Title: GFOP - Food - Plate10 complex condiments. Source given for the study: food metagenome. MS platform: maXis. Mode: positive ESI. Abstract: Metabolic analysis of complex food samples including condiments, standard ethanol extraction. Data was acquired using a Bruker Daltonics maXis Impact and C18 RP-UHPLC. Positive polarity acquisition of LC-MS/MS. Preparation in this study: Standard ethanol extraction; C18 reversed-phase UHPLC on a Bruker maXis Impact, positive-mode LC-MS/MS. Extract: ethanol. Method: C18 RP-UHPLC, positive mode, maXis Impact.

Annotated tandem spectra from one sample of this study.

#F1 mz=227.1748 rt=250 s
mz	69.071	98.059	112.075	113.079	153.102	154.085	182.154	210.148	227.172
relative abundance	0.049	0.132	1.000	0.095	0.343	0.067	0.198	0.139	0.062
label	-	C5H8NO+	C6H10NO+	-	C8H13N2O+	C8H12NO2+	C11H20NO+	C12H20NO2+	precursor
-> C12H23N2O2+; most likely C12H22N2O2 as [M+H]+. No structure assigned. Estimated probability 0.90.

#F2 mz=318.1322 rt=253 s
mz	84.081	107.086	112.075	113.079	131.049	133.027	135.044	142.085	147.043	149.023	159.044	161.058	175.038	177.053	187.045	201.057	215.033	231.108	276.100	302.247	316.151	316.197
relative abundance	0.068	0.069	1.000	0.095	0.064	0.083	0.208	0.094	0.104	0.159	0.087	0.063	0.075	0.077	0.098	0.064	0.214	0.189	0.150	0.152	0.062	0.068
label	C5H10N+	C8H11+	C6H10NO+	-	C9H7O+	C8H5O2+	-	C7H12NO2+	C9H7O2+	C8H5O3+	C10H7O2+	-	C10H7O3+	C10H9O3+	-	-	C12H7O4+	-	-	-	-	-
-> C17H20NO5+; most likely C17H19NO5 as [M+H]+. No structure assigned. Estimated probability 0.92.
Chance of each structure for C17H19NO5 [M+H]+: Piperodione, O=C(CCC(=O)c1ccc2c(c1)OCO2)C(=O)N1CCCCC1: 0.17; O=C(C1OC1C1OC1c1ccc2c(c1)OCO2)N1CCCCC1 (in silico): 0.10; O=C(C(=O)N1CCCCC1)C(O)C=Cc1ccc2c(c1)OCO2 (in silico): 0.04; none of these: 0.69

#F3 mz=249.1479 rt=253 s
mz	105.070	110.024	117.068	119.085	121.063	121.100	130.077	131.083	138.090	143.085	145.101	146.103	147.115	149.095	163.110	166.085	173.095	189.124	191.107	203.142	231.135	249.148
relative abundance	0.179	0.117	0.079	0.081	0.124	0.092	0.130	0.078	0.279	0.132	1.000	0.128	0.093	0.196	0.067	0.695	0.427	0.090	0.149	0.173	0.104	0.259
label	C8H9+	-	-	C9H11+	C8H9O+	C9H13+	C10H10+•	-	-	C11H11+	C11H13+	-	C11H15+	C10H13O+	C11H15O+	-	C12H13O+	-	-	C14H19O+	-	precursor
-> The ion is C15H21O3+. Estimated probability 1.00.

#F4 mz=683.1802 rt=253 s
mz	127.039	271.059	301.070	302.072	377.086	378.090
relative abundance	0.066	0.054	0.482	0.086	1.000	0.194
label	C6H7O3+	C15H11O5+	C16H13O6+	-	C18H17O9+	-
-> C30H35O18+; most likely C30H34O18 as [M+H]+. No structure assigned. Estimated probability 0.90.

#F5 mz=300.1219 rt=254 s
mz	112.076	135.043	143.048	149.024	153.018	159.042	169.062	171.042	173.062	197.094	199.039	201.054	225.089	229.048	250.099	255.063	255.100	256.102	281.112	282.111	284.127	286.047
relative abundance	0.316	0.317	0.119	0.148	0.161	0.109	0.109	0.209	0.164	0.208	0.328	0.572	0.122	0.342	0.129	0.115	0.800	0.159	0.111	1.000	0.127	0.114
label	C6H10NO+	-	C10H7O+	-	C7H5O4+	-	-	-	-	-	C12H7O3+	C12H9O3+	C15H13O2+	C13H9O4+	-	C15H11O4+	C16H15O3+	-	-	C17H16NO3+	-	-
-> C17H18NO4+; most likely C17H17NO4 as [M+H]+. No structure assigned. Estimated probability 0.86.

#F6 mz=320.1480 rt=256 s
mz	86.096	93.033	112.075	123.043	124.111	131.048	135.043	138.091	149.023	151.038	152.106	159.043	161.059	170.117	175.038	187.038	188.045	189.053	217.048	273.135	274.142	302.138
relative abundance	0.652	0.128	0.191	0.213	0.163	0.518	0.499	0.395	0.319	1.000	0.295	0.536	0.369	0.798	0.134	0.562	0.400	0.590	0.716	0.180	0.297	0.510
label	C5H12N+	C6H5O+	C6H10NO+	C7H7O2+	C8H14N+	C9H7O+	-	C8H12NO+	C8H5O3+	C8H7O3+	C9H14NO+	C10H7O2+	C10H9O2+	C9H16NO2+	C10H7O3+	C11H7O3+	C11H8O3+•	C11H9O3+	C12H9O4+	C16H19NO3+•	C16H20NO3+	C17H20NO4+
-> The ion is C17H22NO5+. Class: Benzodioxoles. Estimated probability 1.00.

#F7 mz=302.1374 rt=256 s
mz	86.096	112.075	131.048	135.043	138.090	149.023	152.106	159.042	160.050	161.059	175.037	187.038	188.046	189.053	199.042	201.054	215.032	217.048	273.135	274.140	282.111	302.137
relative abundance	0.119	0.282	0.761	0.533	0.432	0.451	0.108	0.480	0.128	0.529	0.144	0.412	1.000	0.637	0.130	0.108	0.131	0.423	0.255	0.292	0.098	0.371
label	C5H12N+	C6H10NO+	C9H7O+	-	C8H12NO+	C8H5O3+	C9H14NO+	-	-	C10H9O2+	C10H7O3+	C11H7O3+	C11H8O3+•	C11H9O3+	-	C12H9O3+	C12H7O4+	C12H9O4+	C16H19NO3+•	-	-	precursor
-> The ion is C17H20NO4+. Estimated probability 1.00. Possibly an in-source product of F6.

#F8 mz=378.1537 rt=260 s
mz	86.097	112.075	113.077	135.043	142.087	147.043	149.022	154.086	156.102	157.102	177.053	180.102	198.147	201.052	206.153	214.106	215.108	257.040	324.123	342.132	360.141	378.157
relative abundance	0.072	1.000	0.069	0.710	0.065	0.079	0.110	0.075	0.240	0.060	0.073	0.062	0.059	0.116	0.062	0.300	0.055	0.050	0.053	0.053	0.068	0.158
label	C5H12N+	C6H10NO+	-	-	-	C9H7O2+	C8H5O3+	C8H12NO2+	C8H14NO2+	-	C10H9O3+	C10H14NO2+	C11H20NO2+	-	C13H20NO+	C10H16NO4+	-	-	C19H18NO4+	C19H20NO5+	C19H22NO6+	precursor
-> C19H24NO7+; most likely C19H23NO7 as [M+H]+. No structure assigned. Estimated probability 0.82.

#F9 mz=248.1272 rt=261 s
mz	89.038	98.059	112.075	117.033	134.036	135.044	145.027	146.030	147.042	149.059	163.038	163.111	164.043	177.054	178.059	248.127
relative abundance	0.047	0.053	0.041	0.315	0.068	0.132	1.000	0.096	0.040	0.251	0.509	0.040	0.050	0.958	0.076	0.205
label	C7H5+	C5H8NO+	-	C8H5O+	-	-	C9H5O2+	-	-	C9H9O2+	C9H7O3+	-	-	C10H9O3+	-	precursor
-> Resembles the [M+H]+ spectrum of Ferulamide (COc1cc(C=CC(N)=O)ccc1O, m/z 194.0812); the precursor differs by +C4H6. 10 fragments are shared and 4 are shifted. Likely C14H17NO3, observed as [M+H]+. The link is tentative.

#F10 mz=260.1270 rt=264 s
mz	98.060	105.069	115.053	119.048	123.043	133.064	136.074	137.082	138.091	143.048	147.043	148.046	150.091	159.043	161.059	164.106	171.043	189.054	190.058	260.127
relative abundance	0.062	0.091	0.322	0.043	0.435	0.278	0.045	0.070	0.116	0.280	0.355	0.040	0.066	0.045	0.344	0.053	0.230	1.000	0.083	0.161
label	C5H8NO+	C8H9+	C9H7+	C8H7O+	C7H7O2+	C9H9O+	C8H10NO+	-	-	C10H7O+	C9H7O2+	-	-	C10H7O2+	C10H9O2+	-	C11H7O2+	C11H9O3+	-	precursor
-> Level 3: related to the [M+H]+ ion of Piperyline, O=C(C=CC=Cc1ccc2c(c1)OCO2)N1CCCC1, with -C (-12.0000 Da). (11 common, 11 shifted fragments) Likely C15H17NO3, observed as [M+H]+. The link is tentative.

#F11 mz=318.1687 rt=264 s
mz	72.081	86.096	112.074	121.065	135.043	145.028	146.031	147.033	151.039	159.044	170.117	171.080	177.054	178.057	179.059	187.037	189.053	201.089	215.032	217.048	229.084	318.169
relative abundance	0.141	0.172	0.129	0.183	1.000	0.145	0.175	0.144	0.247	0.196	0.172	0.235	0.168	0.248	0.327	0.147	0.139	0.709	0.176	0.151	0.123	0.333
label	C4H10N+	C5H12N+	-	C8H9O+	-	C9H5O2+	-	-	C8H7O3+	C10H7O2+	C9H16NO2+	C12H11O+	C10H9O3+	-	-	-	C11H9O3+	C13H13O2+	-	C12H9O4+	C14H13O3+	precursor
-> The ion is C18H24NO4+. Estimated probability 0.92.

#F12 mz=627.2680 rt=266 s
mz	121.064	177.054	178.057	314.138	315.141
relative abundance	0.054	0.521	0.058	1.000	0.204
label	C8H9O+	C10H9O3+	-	C18H20NO4+	-
-> The ion is C36H39N2O8+. Estimated probability 1.00.

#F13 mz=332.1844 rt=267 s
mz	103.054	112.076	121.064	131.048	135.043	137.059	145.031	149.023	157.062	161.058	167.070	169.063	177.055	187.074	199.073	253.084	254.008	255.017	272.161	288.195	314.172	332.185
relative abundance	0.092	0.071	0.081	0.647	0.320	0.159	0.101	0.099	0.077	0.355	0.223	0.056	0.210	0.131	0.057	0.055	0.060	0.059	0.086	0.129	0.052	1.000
label	C8H7+	C6H10NO+	C8H9O+	C9H7O+	-	C8H9O2+	-	C8H5O3+	-	C10H9O2+	C9H11O3+	C12H9O+	-	C12H11O2+	C13H11O2+	-	-	-	-	C18H26NO2+	C19H24NO3+	precursor
-> The ion is C19H26NO4+. Estimated probability 0.93.

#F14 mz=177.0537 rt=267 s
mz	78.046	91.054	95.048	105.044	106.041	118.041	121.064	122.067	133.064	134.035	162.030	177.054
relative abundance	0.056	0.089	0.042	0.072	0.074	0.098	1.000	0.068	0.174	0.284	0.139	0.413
label	-	C7H7+	C6H7O+	-	-	-	C8H9O+	-	C9H9O+	C8H6O2+•	C9H6O3+•	precursor
-> [M+H]+, C10H8O3, COc1ccc2ccc(=O)oc2c1, herniarin [level 2] Co-elutes with F11, which gives this ion as a fragment: possibly formed in the source.

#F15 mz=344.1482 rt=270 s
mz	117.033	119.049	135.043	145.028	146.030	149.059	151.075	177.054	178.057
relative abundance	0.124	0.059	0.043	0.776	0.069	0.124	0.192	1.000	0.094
label	C8H5O+	C8H7O+	-	C9H5O2+	-	C9H9O2+	C9H11O2+	C10H9O3+	-
-> C19H21NO5, seen as [M+H]+. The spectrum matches n-feruloyl-3-methoxytyramine, COc1cc(C=CC(O)=NCCc2ccc(O)c(OC)c2)ccc1O (MSI level 2).

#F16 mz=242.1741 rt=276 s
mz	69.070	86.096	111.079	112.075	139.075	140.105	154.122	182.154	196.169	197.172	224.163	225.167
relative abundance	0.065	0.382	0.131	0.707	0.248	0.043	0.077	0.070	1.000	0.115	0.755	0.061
label	C5H9+	C5H12N+	C7H11O+	C6H10NO+	C8H11O2+	-	C9H16NO+	C11H20NO+	C12H22NO+	-	C13H22NO2+	-
-> C13H24NO3+; most likely C13H23NO3 as [M+H]+. No structure assigned. Estimated probability 0.96.
Chance of each structure for C13H23NO3 [M+H]+: O=C(O)CCCCCCC(=O)N1CCCCC1 (in silico): 0.19; none of these: 0.81

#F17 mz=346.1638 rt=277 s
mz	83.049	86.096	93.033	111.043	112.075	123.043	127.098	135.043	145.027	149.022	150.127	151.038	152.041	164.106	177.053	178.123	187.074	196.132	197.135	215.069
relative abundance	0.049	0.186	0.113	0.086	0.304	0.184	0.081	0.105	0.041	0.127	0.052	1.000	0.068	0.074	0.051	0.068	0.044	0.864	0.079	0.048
label	C5H7O+	C5H12N+	C6H5O+	C6H7O2+	C6H10NO+	C7H7O2+	-	-	C9H5O2+	C8H5O3+	C10H16N+	C8H7O3+	-	C10H14NO+	C10H9O3+	C11H16NO+	C12H11O2+	C11H18NO2+	-	C13H11O3+
-> The ion is C19H24NO5+. Estimated probability 0.99.

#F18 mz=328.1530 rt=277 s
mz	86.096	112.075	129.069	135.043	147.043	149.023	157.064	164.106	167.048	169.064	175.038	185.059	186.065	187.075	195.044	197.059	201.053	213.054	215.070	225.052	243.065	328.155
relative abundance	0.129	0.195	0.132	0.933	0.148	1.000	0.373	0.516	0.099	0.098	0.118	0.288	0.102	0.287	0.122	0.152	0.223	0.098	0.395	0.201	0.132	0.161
label	C5H12N+	C6H10NO+	C10H9+	-	C9H7O2+	C8H5O3+	C11H9O+	C10H14NO+	C12H7O+	C12H9O+	C10H7O3+	C12H9O2+	-	C12H11O2+	C13H7O2+	C13H9O2+	C12H9O3+	C13H9O3+	C13H11O3+	C14H9O3+	C14H11O4+	precursor
-> The ion is C19H22NO4+. Estimated probability 0.99.

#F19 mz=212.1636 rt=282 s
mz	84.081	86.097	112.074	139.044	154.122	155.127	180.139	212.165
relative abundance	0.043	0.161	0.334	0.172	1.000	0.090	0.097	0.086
label	C5H10N+	C5H12N+	C6H10NO+	-	C9H16NO+	-	-	precursor
-> The ion is C12H22NO2+. Estimated probability 0.97.

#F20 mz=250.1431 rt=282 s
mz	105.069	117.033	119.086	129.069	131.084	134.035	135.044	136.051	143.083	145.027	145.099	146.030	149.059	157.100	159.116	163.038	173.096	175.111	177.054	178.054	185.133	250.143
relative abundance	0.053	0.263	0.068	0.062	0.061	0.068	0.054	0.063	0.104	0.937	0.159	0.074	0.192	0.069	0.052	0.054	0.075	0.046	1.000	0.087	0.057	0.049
label	C8H9+	C8H5O+	C9H11+	C10H9+	C10H11+	-	-	-	-	-	-	-	C9H9O2+	C12H13+	C12H15+	C9H7O3+	C12H13O+	C12H15O+	C10H9O3+	-	-	precursor
-> The ion is C14H20NO3+. Estimated probability 1.00.

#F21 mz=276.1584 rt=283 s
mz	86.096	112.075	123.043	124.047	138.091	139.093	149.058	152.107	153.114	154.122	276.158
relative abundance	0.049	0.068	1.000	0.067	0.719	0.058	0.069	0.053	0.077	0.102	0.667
label	C5H12N+	C6H10NO+	C7H7O2+	-	C8H12NO+	-	C9H9O2+	C9H14NO+	-	C9H16NO+	precursor
-> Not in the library, but it fragments like Piperanine (O=C(C=CCCc1ccc2c(c1)OCO2)N1CCCCC1) offset by -12.0000 = -C. (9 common, 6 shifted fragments) So [M+H]+ of C16H21NO3. Treat the relationship as a lead only.

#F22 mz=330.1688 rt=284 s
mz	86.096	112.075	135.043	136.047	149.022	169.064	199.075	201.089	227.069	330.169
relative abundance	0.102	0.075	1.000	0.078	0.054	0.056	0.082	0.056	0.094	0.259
label	C5H12N+	C6H10NO+	-	-	-	-	-	-	-	precursor
-> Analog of Piperanine (O=C(C=CCCc1ccc2c(c1)OCO2)N1CCCCC1); mass difference +42.0106, +C2H2O. 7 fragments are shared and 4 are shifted. Likely C19H23NO4, observed as [M+H]+. Treat the relationship as a lead only.

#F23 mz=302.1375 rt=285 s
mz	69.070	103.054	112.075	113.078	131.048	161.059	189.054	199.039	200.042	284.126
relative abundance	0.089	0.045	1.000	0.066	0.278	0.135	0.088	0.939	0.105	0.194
label	-	C8H7+	C6H10NO+ (*C(=O)N1CCCCC1)	-	C9H7O+	C10H9O2+	C11H9O3+ (*C1OC1C=Cc1ccc2c(c1)OCO2)	C12H7O3+	-	C17H18NO3+
-> C17H19NO4, [M+H]+, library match (level 2). SMILES O=C(C1OC1C=Cc1ccc2c(c1)OCO2)N1CCCCC1

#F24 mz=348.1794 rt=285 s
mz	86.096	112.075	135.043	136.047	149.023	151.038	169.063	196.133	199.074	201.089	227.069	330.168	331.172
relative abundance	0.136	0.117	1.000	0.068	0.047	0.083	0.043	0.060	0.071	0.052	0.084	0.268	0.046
label	C5H12N+	C6H10NO+	-	-	C8H5O3+	C8H7O3+	C12H9O+	C11H18NO2+	C13H11O2+	C13H13O2+	-	C19H24NO4+	-
-> C19H26NO5+; most likely C19H25NO5 as [M+H]+. No structure assigned. Class: Benzodioxoles. Estimated probability 0.98.
Chance of each structure for C19H25NO5 [M+H]+: O=C(C=CCCC(O)C(O)c1ccc2c(c1)OCO2)N1CCCCC1 (in silico): 0.18; none of these: 0.82

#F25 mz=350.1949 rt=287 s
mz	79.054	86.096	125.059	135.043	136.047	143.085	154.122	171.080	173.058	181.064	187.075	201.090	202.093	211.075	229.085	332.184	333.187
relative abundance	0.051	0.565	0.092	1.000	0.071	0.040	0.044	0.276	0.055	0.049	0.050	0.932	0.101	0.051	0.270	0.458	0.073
label	C6H7+	C5H12N+	C7H9O2+	-	-	C11H11+	C9H16NO+	C12H11O+	C11H9O2+	C13H9O+	C12H11O2+	C13H13O2+	-	-	-	C19H26NO4+	-
-> C19H28NO5+; most likely C19H27NO5 as [M+H]+. No structure assigned. Class: Benzodioxoles. Estimated probability 0.86.
Chance of each structure for C19H27NO5 [M+H]+: O=C(CCCCC(O)C(O)c1ccc2c(c1)OCO2)N1CCCCC1 (in silico): 0.19; none of these: 0.81
